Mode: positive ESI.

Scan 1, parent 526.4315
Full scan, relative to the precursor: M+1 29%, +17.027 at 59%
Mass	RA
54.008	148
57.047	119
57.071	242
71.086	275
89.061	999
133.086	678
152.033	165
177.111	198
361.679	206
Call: C27H60NO8+; most likely C27H56O8 as [M+NH4]+. No structure assigned. Likely class: Organooxygen compounds. Retention time: 248 s. Collision energy 30.
Structure candidates for C27H56O8 [M+NH4]+, most likely first: CCCCCCCCCCCCCOCCOCCOCCOCCOCCOCCOCCO (0.62); CC(C)CCCCCCCCCCOCCOCCOCCOCCOCCOCCOCCO (0.04); not listed (0.34)
Assigned peaks: 71.086 = C5H11+; 57.071 = C4H9+

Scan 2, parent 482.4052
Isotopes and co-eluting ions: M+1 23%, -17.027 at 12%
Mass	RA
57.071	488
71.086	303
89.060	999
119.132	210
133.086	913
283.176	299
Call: C25H56NO7+; most likely C25H52O7 as [M+NH4]+. No structure assigned. Retention time: 247 s. Collision energy 30.
Structure candidates for C25H52O7 [M+NH4]+, most likely first: CCCCCCCCCCCCCOCCOCCOCCOCCOCCOCCO (0.30); CC(C)CCCCCCCCCCOCCOCCOCCOCCOCCOCCO (0.11); not listed (0.59)
Assigned peaks: 283.176 = C12H27O7+; 71.086 = C5H11+; 57.071 = C4H9+

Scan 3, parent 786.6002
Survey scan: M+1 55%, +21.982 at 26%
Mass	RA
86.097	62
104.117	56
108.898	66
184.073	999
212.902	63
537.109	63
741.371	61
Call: Lipid: PC 36:2 (C44H84NO8P, [M+H]+). Retention time: 247 s. Collision energy 30.
Assigned peaks: 184.073 = C9H12O4+•; 86.097 = C5H12N+

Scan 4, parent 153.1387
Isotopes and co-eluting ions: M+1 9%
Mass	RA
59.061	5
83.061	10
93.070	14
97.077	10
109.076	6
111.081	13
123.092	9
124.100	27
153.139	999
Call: Ion formula C9H17N2+; adduct and structure open. Retention time: 256 s. Collision energy 30.
Assigned peaks: 153.139 = C9H17N2+ precursor; 123.092 = C7H11N2+ loss of C2H6; 109.076 = C6H9N2+ loss of C3H8; 97.077 = C5H9N2+ loss of C4H8; 93.070 = C7H9+ loss of C2H8N2; 83.061 = C4H7N2+ loss of C5H10; 59.061 = C2H7N2+ loss of C7H10

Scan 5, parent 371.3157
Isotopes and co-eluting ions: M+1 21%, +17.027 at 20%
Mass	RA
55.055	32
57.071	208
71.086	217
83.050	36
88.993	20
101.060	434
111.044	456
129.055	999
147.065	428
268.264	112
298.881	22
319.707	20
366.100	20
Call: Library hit: Di(2-ethylhexyl) adipate; C22H42O4; [M+H]+; CCCCC(CC)COC(=O)CCCCC(=O)OCC(CC)CCCC. Retention time: 248 s. Collision energy 30.
Assigned peaks: 147.065 = C6H11O4+; 129.055 = C6H9O3+; 111.044 = C6H7O2+; 101.060 = C5H9O2+; 83.050 = C5H7O+; 71.086 = C5H11+; 57.071 = C4H9+ (piece *CCCC); 55.055 = C4H7+

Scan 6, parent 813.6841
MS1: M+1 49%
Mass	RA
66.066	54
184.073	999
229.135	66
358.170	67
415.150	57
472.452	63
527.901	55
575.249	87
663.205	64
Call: Fragments are those of a sphingomyelin. Mass fits SM 42:2;O2, C47H93N2O6P, as [M+H]+. Retention time: 260 s. Collision energy 30.
Assigned peaks: 472.452 = C32H58NO+; 229.135 = C14H17N2O+; 184.073 = C5H15NO4P+

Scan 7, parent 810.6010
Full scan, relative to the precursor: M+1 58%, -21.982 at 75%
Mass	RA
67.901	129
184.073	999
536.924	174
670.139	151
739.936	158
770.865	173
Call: phosphatidylcholine; PC 38:4; C46H84NO8P; [M+H]+. Retention time: 260 s. Collision energy 30.
Assigned peaks: 184.073 = C5H15NO4P+

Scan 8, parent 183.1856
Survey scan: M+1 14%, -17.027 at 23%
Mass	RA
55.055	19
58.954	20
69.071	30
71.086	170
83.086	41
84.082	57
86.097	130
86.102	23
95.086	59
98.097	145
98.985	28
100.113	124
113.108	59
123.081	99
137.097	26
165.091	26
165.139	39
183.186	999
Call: Ion formula C11H23N2+; adduct and structure open. Retention time: 252 s. Collision energy 30.
Structure candidates for C11H22N2 [M+H]+, most likely first: N,N'-dipentylmethanediimine, CCCCCN=C=NCCCCC (0.10); not listed (0.90)
Assigned peaks: 183.186 = C11H23N2+ precursor; 113.108 = C6H13N2+ loss of C5H10; 100.113 = C6H14N+ loss of C5H9N; 98.097 = C6H12N+ loss of C5H11N; 95.086 = C7H11+ loss of C4H12N2; 86.097 = C5H12N+ loss of C6H11N; 84.082 = C5H10N+ loss of C6H13N; 83.086 = C6H11+; 71.086 = C5H11+; 69.071 = C5H9+; 55.055 = C4H7+

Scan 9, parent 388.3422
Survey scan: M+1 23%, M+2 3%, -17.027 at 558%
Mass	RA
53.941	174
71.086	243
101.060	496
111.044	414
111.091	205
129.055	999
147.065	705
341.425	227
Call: [M+NH4]+ of C22H42O4: Di(2-ethylhexyl) adipate, CCCCC(CC)COC(=O)CCCCC(=O)OCC(CC)CCCC. Likely class: Fatty Acyls. Retention time: 249 s. Collision energy 30.
Structure candidates for C22H42O4 [M+NH4]+, most likely first: Di(2-ethylhexyl) adipate, CCCCC(CC)COC(=O)CCCCC(=O)OCC(CC)CCCC (0.91); not listed (0.09)
Assigned peaks: 147.065 = C6H11O4+; 129.055 = C6H9O3+; 111.044 = C6H7O2+; 101.060 = C5H9O2+; 71.086 = C5H11+

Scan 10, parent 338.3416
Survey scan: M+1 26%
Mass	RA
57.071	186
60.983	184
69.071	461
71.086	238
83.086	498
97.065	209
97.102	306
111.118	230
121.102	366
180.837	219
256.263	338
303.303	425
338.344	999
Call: Ion formula C22H44NO+; adduct and structure open. Retention time: 247 s. Collision energy 30.
Assigned peaks: 338.344 = C22H44NO+ precursor; 121.102 = C9H13+; 111.118 = C8H15+; 97.102 = C7H13+; 97.065 = C6H9O+; 83.086 = C6H11+; 71.086 = C5H11+; 69.071 = C5H9+; 57.071 = C4H9+

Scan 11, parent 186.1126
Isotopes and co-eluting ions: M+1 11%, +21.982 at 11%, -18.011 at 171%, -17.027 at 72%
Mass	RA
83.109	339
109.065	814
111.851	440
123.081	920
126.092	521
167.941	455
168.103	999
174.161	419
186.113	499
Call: Ion formula C9H16NO3+; adduct and structure open. Retention time: 258 s. Collision energy 30.
Structure candidates for C9H15NO3 [M+H]+, most likely first: Ecgonine, CN1C2CCC1C(C(=O)O)C(O)C2 (0.30); N-(6,6-dimethyl-4-oxooxan-3-yl)acetamide, CC(=O)NC1COC(C)(C)CC1=O (0.03); not listed (0.67)
Assigned peaks: 186.113 = C9H16NO3+ precursor; 168.103 = C9H14NO2+ loss of H2O; 126.092 = C7H12NO+ loss of C2H4O2; 123.081 = C8H11O+ loss of CH5NO2; 109.065 = C7H9O+ loss of C2H7NO2

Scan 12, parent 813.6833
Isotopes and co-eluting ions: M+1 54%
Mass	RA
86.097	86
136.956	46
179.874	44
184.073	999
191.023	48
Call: [M+H]+ of SM 42:2;O2, C47H93N2O6P (rule-based lipid annotation). Retention time: 251 s. Collision energy 30.
Assigned peaks: 191.023 = C5H8N2O4P+; 184.073 = C5H15NO4P+; 86.097 = C5H12N+

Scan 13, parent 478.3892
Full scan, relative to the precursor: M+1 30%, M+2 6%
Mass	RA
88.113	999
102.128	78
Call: Ion formula C29H52NO4+; adduct and structure open. Retention time: 256 s. Collision energy 30.
Assigned peaks: 102.128 = C6H16N+; 88.113 = C5H14N+

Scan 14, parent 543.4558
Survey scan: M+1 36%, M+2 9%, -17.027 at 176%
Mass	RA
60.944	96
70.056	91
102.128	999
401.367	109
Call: Ion formula C27H63N2O8+; adduct and structure open. This ion alone may not settle the call. Retention time: 254 s. Collision energy 30.
Assigned peaks: 102.128 = C6H16N+

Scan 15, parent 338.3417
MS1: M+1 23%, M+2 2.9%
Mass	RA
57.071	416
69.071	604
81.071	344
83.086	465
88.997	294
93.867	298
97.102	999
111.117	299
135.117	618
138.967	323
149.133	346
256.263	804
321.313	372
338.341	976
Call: Ion formula C22H44NO+; adduct and structure open. Retention time: 256 s. Collision energy 30.
Assigned peaks: 338.341 = C22H44NO+ precursor; 149.133 = C11H17+; 135.117 = C10H15+; 111.117 = C8H15+; 97.102 = C7H13+; 83.086 = C6H11+; 81.071 = C6H9+; 69.071 = C5H9+; 57.071 = C4H9+

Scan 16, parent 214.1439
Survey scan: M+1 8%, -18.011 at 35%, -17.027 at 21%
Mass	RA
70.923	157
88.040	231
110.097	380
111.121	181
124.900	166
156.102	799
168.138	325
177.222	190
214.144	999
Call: C11H20NO3+; most likely C11H19NO3 as [M+H]+. No structure assigned. Likely class: Carboxylic acids and derivatives. Retention time: 263 s. Collision energy 30.
Structure candidates for C11H19NO3 [M+H]+, most likely first: CC(=O)CC(C)NC1(C(=O)O)CCCC1 (in silico) (0.20); not listed (0.80)
Assigned peaks: 214.144 = C11H20NO3+ precursor; 168.138 = C10H18NO+ loss of CH2O2; 156.102 = C8H14NO2+ loss of C3H6O; 110.097 = C7H12N+; 88.040 = C3H6NO2+

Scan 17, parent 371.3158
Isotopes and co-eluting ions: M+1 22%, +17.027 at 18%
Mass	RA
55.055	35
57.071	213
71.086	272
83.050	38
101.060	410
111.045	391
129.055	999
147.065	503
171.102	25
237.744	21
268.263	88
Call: Neutral formula C22H42O4 ([M+H]+); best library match Di(2-ethylhexyl) adipate, SMILES C(C)C(CCCC)COC(=O)CCCCC(=O)OCC(CC)CCCC. Retention time: 257 s. Collision energy 30.
Assigned peaks: 147.065 = C6H11O4+; 129.055 = C6H9O3+; 111.045 = C6H7O2+; 101.060 = C5H9O2+; 83.050 = C5H7O+; 71.086 = C5H11+; 57.071 = C4H9+ (piece *CCCC); 55.055 = C4H7+

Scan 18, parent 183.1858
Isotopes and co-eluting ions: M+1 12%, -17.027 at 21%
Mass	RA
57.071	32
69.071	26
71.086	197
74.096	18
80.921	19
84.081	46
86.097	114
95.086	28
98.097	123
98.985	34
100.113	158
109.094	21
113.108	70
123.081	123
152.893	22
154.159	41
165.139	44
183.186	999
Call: Ion formula C11H23N2+; adduct and structure open. Retention time: 261 s. Collision energy 30.
Structure candidates for C11H22N2 [M+H]+, most likely first: N,N'-dipentylmethanediimine, CCCCCN=C=NCCCCC (0.10); not listed (0.90)
Assigned peaks: 183.186 = C11H23N2+ precursor; 154.159 = C10H20N+ loss of CH3N; 113.108 = C6H13N2+ loss of C5H10; 100.113 = C6H14N+ loss of C5H9N; 98.097 = C6H12N+ loss of C5H11N; 95.086 = C7H11+ loss of C4H12N2; 86.097 = C5H12N+ loss of C6H11N; 84.081 = C5H10N+ loss of C6H13N; 71.086 = C5H11+; 69.071 = C5H9+; 57.071 = C4H9+

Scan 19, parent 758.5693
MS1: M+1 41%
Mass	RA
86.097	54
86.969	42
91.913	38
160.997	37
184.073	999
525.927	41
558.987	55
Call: Level 3: PC 34:2 | C42H80NO8P | [M+H]+. Retention time: 249 s. Collision energy 30.
Assigned peaks: 184.073 = C5H15NO4P+; 86.097 = C5H12N+

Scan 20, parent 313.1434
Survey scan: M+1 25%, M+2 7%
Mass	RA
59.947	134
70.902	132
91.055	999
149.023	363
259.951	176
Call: [M+H]+ of C19H20O4: Benzyl butyl phthalate, CCCCOC(=O)c1ccccc1C(=O)OCc1ccccc1, or an isomer much like it. Likely class: Benzene and substituted derivatives. Retention time: 249 s. Collision energy 30.
Structure candidates for C19H20O4 [M+H]+, most likely first: Benzyl butyl phthalate, CCCCOC(=O)c1ccccc1C(=O)OCc1ccccc1 (0.93); not listed (0.07)
Assigned peaks: 91.055 = C7H7+

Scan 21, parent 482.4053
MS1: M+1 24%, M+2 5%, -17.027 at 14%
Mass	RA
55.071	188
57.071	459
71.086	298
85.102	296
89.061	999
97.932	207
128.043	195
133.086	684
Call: C25H56NO7+; most likely C25H52O7 as [M+NH4]+. No structure assigned. Likely class: Organooxygen compounds. Retention time: 256 s. Collision energy 30.
Structure candidates for C25H52O7 [M+NH4]+, most likely first: CCCCCCCCCCCCCOCCOCCOCCOCCOCCOCCO (0.30); CC(C)CCCCCCCCCCOCCOCCOCCOCCOCCOCCO (0.11); not listed (0.59)
Assigned peaks: 85.102 = C6H13+; 71.086 = C5H11+; 57.071 = C4H9+

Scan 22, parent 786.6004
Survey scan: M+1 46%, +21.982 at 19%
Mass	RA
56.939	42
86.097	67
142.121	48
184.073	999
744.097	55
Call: [M+H]+ of PC 36:2, C44H84NO8P (rule-based lipid annotation). Sum composition; the individual chains are not resolved. Retention time: 256 s. Collision energy 30.
Assigned peaks: 184.073 = C5H15NO4P+; 86.097 = C5H12N+

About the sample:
Species: Homo sapiens
Instrument: Thermo Q Exactive Orbitrap
Method: reversed-phase C18, positive mode
Extract: methanol
Clinical group: healthy control
Material: whole blood
Sample: disease state: Healthy control; sample source: Whole blood
Study: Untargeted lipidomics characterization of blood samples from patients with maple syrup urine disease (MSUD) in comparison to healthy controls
